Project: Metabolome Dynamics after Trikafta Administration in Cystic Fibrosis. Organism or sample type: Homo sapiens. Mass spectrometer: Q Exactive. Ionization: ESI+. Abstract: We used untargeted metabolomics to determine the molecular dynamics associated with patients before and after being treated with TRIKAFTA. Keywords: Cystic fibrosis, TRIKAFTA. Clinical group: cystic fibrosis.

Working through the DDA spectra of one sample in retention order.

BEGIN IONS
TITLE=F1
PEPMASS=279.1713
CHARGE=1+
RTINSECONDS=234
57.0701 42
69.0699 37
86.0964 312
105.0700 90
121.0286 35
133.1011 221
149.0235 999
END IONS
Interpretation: C15H23N2O3+; most likely C15H22N2O3 as [M+H]+. No structure assigned. Likely class: Carboxylic acids and derivatives.
Peaks: m/z 149.0235 C8H5O3+ (loss of C7H18N2); m/z 133.1011 C10H13+ (loss of C5H10N2O3); m/z 105.0700 C8H9+ (loss of C7H14N2O3); m/z 86.0964 C5H12N+ (loss of C10H11NO3); m/z 57.0701 C4H9+

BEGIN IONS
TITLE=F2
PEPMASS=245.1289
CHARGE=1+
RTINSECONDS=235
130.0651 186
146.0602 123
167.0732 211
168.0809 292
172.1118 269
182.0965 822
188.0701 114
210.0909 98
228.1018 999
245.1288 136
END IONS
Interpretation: The ion is C14H17N2O2+. Likely class: Harmala alkaloids.
Peaks: m/z 245.1288 C14H17N2O2+ (precursor); m/z 228.1018 C14H14NO2+ (loss of NH3); m/z 210.0909 C14H12NO+ (loss of H2O + NH3); m/z 188.0701 C11H10NO2+ (loss of C3H7N); m/z 182.0965 C13H12N+ (loss of CH5NO2); m/z 172.1118 C12H14N+ (loss of C2H3NO2); m/z 168.0809 C12H10N+ (loss of C2H7NO2); m/z 167.0732 C12H9N+•; m/z 146.0602 C9H8NO+ (loss of C5H9NO); m/z 130.0651 C9H8N+ (loss of C5H9NO2)

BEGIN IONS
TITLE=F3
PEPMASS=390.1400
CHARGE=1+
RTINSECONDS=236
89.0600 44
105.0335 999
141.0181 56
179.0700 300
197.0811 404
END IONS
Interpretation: C16H24NO10+; most likely C16H20O10 as [M+NH4]+. No structure assigned. Likely class: Organooxygen compounds.
Candidates for C16H20O10 [M+NH4]+, with the chance of each: O=C(OCC(O)COC1OC(C(=O)O)C(O)C(O)C1O)c1ccccc1 (30%); O=C(OCC(CO)OC1OC(C(=O)O)C(O)C(O)C1O)c1ccccc1 (in silico) (9%); something else (61%)
Peaks: m/z 197.0811 C10H13O4+ (loss of C6H11NO6); m/z 179.0700 C10H11O3+; m/z 141.0181 C6H5O4+; m/z 105.0335 C7H5O+; m/z 89.0600 C4H9O2+

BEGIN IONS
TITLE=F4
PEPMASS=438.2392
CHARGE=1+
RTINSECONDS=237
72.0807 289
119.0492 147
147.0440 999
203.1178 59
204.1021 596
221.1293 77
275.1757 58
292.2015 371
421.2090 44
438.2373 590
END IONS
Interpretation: Formula C25H31N3O4, ion [M+H]+. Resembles Dicoumaroyl Spermidine (C(CCNCCCCNC(=O)C=Cc1ccc(O)cc1)NC(=O)C=Cc1ccc(O)cc1) but not peak for peak; possibly an isomer. (Benzene and substituted derivatives).
Peaks: m/z 438.2373 C25H32N3O4+ (precursor); m/z 292.2015 C16H26N3O2+ (loss of C9H6O2); m/z 275.1757 C16H23N2O2+ (loss of C9H9NO2); m/z 221.1293 C12H17N2O2+; m/z 204.1021 C12H14NO2+; m/z 203.1178 C12H15N2O+; m/z 147.0440 C9H7O2+; m/z 119.0492 C8H7O+; m/z 72.0807 C4H10N+

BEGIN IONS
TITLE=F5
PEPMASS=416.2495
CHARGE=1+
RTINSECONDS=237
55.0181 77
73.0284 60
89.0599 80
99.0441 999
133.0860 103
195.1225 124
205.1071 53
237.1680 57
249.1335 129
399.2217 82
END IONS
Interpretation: C17H38NO10+; most likely C17H34O10 as [M+NH4]+. No structure assigned. Likely class: Carboxylic acids and derivatives.
Candidates for C17H34O10 [M+NH4]+, with the chance of each: O=C(O)CCOCCOCCOCCOCCOCCOCCOCCO (16%); O=C(CCOCCOCCOCCO)OCCOCCOCCOCCO (in silico) (11%); O=C(CCOCCOCCOCCOCCO)OCCOCCOCCO (in silico) (6%); something else (67%)
Peaks: m/z 399.2217 C17H35O10+ (loss of NH3); m/z 205.1071 C9H17O5+; m/z 195.1225 C8H19O5+; m/z 133.0860 C6H13O3+; m/z 99.0441 C5H7O2+; m/z 89.0599 C4H9O2+; m/z 73.0284 C3H5O2+; m/z 55.0181 C3H3O+

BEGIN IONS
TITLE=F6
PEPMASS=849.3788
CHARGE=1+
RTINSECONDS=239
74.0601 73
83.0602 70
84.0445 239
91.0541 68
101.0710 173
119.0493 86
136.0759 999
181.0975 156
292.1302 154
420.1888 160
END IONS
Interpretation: C41H53N8O12+; most likely C41H52N8O12 as [M+H]+. No structure assigned. Likely class: Polypeptides.
Candidates for C41H52N8O12 [M+H]+, with the chance of each: CC(O)C(NC(=O)C(Cc1ccc(O)cc1)NC(=O)C(CCC(N)=O)NC(=O)C(CCC(N)=O)NC(=O)C(N)Cc1ccc(O)cc1)C(=O)NC(Cc1ccccc1)C(=O)O (in silico) (17%); something else (83%)
Peaks: m/z 420.1888 C19H26N5O6+; m/z 181.0975 C9H13N2O2+; m/z 136.0759 C8H10NO+; m/z 119.0493 C8H7O+; m/z 101.0710 C4H9N2O+; m/z 91.0541 C7H7+; m/z 84.0445 C4H6NO+; m/z 83.0602 C4H7N2+; m/z 74.0601 C3H8NO+

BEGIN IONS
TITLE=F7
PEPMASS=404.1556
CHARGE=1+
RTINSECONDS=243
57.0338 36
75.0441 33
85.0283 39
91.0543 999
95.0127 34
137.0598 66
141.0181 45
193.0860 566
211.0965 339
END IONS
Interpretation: C17H26NO10+; most likely C17H22O10 as [M+NH4]+. No structure assigned. Likely class: Organooxygen compounds.
Candidates for C17H22O10 [M+NH4]+, with the chance of each: O=C(Cc1ccccc1)OCC(CO)OC1OC(C(=O)O)C(O)C(O)C1O (in silico) (7%); O=C(Cc1ccccc1)OCC(O)COC1OC(C(=O)O)C(O)C(O)C1O (in silico) (4%); something else (89%)
Peaks: m/z 211.0965 C11H15O4+ (loss of C6H11NO6); m/z 193.0860 C11H13O3+; m/z 141.0181 C6H5O4+; m/z 137.0598 C8H9O2+; m/z 91.0543 C7H7+

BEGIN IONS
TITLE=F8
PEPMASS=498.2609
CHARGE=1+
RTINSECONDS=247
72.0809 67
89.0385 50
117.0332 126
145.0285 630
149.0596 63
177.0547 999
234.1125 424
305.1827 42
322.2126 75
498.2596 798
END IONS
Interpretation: Di-feruloyl-spermidine, COc1cc(C=CC(=O)NCCCCNCCCNC(=O)C=Cc2ccc(O)c(OC)c2)ccc1O or a close isomer (C27H35N3O6, [M+H]+). Likely class: Phenols.
Candidates for C27H35N3O6 [M+H]+, with the chance of each: Di-feruloyl-spermidine, COc1cc(C=CC(=O)NCCCCNCCCNC(=O)C=Cc2ccc(O)c(OC)c2)ccc1O (39%); COc1cc(C=CC(=O)NCCCN(CCCCN)C(=O)C=Cc2ccc(O)c(OC)c2)ccc1O (14%); COc1cc(C=CC(=O)NCCCCN(CCCN)C(=O)C=Cc2ccc(O)c(OC)c2)ccc1O (10%); something else (37%)
Peaks: m/z 498.2596 C27H36N3O6+ (precursor); m/z 322.2126 C17H28N3O3+ (loss of C10H8O3); m/z 234.1125 C13H16NO3+; m/z 177.0547 C10H9O3+; m/z 149.0596 C9H9O2+; m/z 145.0285 C9H5O2+; m/z 117.0332 C8H5O+; m/z 89.0385 C7H5+; m/z 72.0809 C4H10N+

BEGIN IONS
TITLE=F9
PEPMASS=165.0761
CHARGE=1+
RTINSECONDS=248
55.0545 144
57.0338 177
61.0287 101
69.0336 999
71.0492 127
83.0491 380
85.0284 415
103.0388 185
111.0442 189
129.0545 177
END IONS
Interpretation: The ion is C6H13O5+. Likely class: Organooxygen compounds.
Peaks: m/z 129.0545 C6H9O3+ (loss of 2 H2O); m/z 111.0442 C6H7O2+ (loss of 3 H2O); m/z 103.0388 C4H7O3+ (loss of C2H6O2); m/z 85.0284 C4H5O2+ (loss of C2H8O3); m/z 83.0491 C5H7O+ (loss of CH6O4); m/z 71.0492 C4H7O+ (loss of C2H6O4); m/z 69.0336 C4H5O+ (loss of C2H8O4); m/z 61.0287 C2H5O2+ (loss of C4H8O3); m/z 57.0338 C3H5O+ (loss of C3H8O4); m/z 55.0545 C4H7+ (loss of C2H6O5)

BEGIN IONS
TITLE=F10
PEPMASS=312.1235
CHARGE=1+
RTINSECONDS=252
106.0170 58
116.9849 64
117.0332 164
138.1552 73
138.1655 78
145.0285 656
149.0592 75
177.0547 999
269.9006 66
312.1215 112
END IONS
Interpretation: The ion is C18H18NO4+.
Peaks: m/z 312.1215 C18H18NO4+ (precursor); m/z 177.0547 C10H9O3+ (loss of C8H9NO); m/z 149.0592 C9H9O2+ (loss of C9H9NO2); m/z 145.0285 C9H5O2+ (loss of C9H13NO2); m/z 117.0332 C8H5O+ (loss of C10H13NO3)

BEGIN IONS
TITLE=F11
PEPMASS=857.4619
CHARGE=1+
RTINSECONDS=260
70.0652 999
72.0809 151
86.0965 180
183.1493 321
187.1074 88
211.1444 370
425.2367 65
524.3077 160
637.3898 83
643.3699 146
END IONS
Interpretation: C38H65N8O14+; most likely C38H64N8O14 as [M+H]+. No structure assigned.
Peaks: m/z 211.1444 C11H19N2O2+; m/z 187.1074 C8H15N2O3+; m/z 183.1493 C10H19N2O+; m/z 86.0965 C5H12N+; m/z 72.0809 C4H10N+; m/z 70.0652 C4H8N+

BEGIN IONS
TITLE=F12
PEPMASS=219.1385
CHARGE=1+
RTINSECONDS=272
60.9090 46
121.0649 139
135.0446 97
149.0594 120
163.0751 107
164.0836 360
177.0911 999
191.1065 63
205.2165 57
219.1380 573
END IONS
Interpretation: The ion is C14H19O2+.
Candidates for C14H18O2 [M+H]+, with the chance of each: 2,2,7,7-tetramethyl-3,6-dihydrofuro[3,2-g][1]benzofuran, CC1(C)Cc2ccc3c(c2O1)OC(C)(C)C3 (12%); 3,8-dimethyl-2,3,4,7,8,9-hexahydropyrano[2,3-g]chromene, CC1COc2cc3c(cc2C1)OCC(C)C3 (5%); 2,2-dimethyl-7-(2-methylprop-2-enoxy)-3H-1-benzofuran, C=C(C)COc1cccc2c1OC(C)(C)C2 (4%); something else (79%)
Peaks: m/z 219.1380 C14H19O2+ (precursor); m/z 191.1065 C12H15O2+ (loss of C2H4); m/z 177.0911 C11H13O2+ (loss of C3H6); m/z 164.0836 C10H12O2+•; m/z 163.0751 C10H11O2+ (loss of C4H8); m/z 149.0594 C9H9O2+ (loss of C5H10); m/z 135.0446 C8H7O2+ (loss of C6H12); m/z 121.0649 C8H9O+ (loss of C6H10O)

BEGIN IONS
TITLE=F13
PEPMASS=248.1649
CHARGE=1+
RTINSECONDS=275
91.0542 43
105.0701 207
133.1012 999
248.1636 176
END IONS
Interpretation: The ion is C15H22NO2+. Likely class: Prenol lipids.
Peaks: m/z 248.1636 C15H22NO2+ (precursor); m/z 133.1012 C10H13+ (loss of C5H9NO2); m/z 105.0701 C8H9+ (loss of C7H13NO2); m/z 91.0542 C7H7+ (loss of C8H15NO2)

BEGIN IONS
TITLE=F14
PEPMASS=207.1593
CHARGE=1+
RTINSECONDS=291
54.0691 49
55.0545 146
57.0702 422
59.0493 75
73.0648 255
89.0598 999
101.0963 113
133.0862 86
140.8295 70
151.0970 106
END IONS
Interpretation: [M+H]+ of C10H22O4: Triethylene glycol monobutyl ether, CCCCOCCOCCOCCO. Likely class: Organooxygen compounds.
Candidates for C10H22O4 [M+H]+, with the chance of each: Triethylene glycol monobutyl ether, CCCCOCCOCCOCCO (90%); something else (10%)
Peaks: m/z 151.0970 C6H15O4+ (*OCCOCCOCCO); m/z 133.0862 C6H13O3+ (*CCOCCOCCO); m/z 101.0963 C6H13O+ (*CCOCCCC); m/z 89.0598 C4H9O2+ (*CCOCCO); m/z 73.0648 C4H9O+ (*OCCCC); m/z 59.0493 C3H7O+ (loss of C7H16O3); m/z 57.0702 C4H9+ (*CCCC); m/z 55.0545 C4H7+ (loss of C6H16O4)

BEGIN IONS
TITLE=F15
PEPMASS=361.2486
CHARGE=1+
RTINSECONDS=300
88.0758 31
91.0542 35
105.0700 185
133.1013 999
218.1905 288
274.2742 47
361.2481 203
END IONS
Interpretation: C21H33N2O3+; most likely C21H32N2O3 as [M+H]+. No structure assigned.
Candidates for C21H32N2O3 [M+H]+, with the chance of each: Istaroxime, CC12CCC3C(CC(=O)C4CC(=NOCCN)CCC43C)C1CCC2=O (16%); something else (84%)
Peaks: m/z 361.2481 C21H33N2O3+ (precursor); m/z 218.1905 C15H24N+ (loss of C6H9NO3); m/z 133.1013 C10H13+; m/z 105.0700 C8H9+

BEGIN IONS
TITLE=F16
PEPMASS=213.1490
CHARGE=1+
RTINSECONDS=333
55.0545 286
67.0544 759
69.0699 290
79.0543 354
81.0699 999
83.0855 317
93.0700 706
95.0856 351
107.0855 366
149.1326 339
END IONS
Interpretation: The ion is C12H21O3+.
Peaks: m/z 149.1326 C11H17+ (loss of CH2O2 + H2O); m/z 107.0855 C8H11+ (loss of C4H10O3); m/z 95.0856 C7H11+ (loss of C5H10O3); m/z 93.0700 C7H9+ (loss of C5H12O3); m/z 83.0855 C6H11+ (loss of C6H10O3); m/z 81.0699 C6H9+ (loss of C6H12O3); m/z 79.0543 C6H7+ (loss of C6H14O3); m/z 69.0699 C5H9+ (loss of C7H12O3); m/z 67.0544 C5H7+ (loss of C7H14O3); m/z 55.0545 C4H7+ (loss of C8H14O3)

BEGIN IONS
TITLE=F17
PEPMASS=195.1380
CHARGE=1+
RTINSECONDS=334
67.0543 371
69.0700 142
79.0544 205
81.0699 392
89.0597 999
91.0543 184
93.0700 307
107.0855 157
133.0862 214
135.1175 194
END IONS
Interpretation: The ion is C12H19O2+.
Peaks: m/z 135.1175 C10H15+ (loss of C2H4O2); m/z 107.0855 C8H11+ (loss of C4H8O2); m/z 93.0700 C7H9+ (loss of C5H10O2); m/z 91.0543 C7H7+ (loss of C5H12O2); m/z 81.0699 C6H9+ (loss of C6H10O2); m/z 79.0544 C6H7+ (loss of C6H12O2); m/z 69.0700 C5H9+ (loss of C7H10O2); m/z 67.0543 C5H7+ (loss of C7H12O2)

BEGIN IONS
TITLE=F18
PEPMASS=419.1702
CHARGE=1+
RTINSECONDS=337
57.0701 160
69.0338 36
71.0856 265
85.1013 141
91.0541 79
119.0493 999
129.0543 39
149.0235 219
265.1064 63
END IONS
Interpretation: Ion formula probably C22H27O8+. Another ion of the same compound would help confirm this.
Peaks: m/z 265.1064 C14H17O5+ (loss of C8H10O3); m/z 149.0235 C8H5O3+; m/z 119.0493 C8H7O+; m/z 91.0541 C7H7+; m/z 85.1013 C6H13+; m/z 71.0856 C5H11+; m/z 57.0701 C4H9+

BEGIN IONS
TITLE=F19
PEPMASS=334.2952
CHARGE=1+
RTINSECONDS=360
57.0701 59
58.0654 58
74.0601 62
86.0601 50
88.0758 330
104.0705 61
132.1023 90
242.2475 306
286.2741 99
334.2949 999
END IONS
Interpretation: The ion is C18H40NO4+. Likely class: Organonitrogen compounds.
Peaks: m/z 334.2949 C18H40NO4+ (precursor); m/z 286.2741 C17H36NO2+ (loss of CH4O2); m/z 242.2475 C15H32NO+ (loss of C3H8O3); m/z 132.1023 C6H14NO2+; m/z 104.0705 C4H10NO2+; m/z 88.0758 C4H10NO+; m/z 86.0601 C4H8NO+; m/z 74.0601 C3H8NO+; m/z 58.0654 C3H8N+; m/z 57.0701 C4H9+

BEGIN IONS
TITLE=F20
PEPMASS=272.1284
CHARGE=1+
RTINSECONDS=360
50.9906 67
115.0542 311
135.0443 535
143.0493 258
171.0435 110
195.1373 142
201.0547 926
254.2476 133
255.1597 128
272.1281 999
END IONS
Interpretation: The ion is C16H18NO3+. Likely class: Benzodioxoles.
Peaks: m/z 272.1281 C16H18NO3+ (precursor); m/z 201.0547 C12H9O3+ (loss of C4H9N); m/z 171.0435 C11H7O2+ (loss of C5H11NO); m/z 143.0493 C10H7O+ (loss of C6H11NO2); m/z 135.0443 C8H7O2+ (loss of C8H11NO); m/z 115.0542 C9H7+ (loss of C7H11NO3)
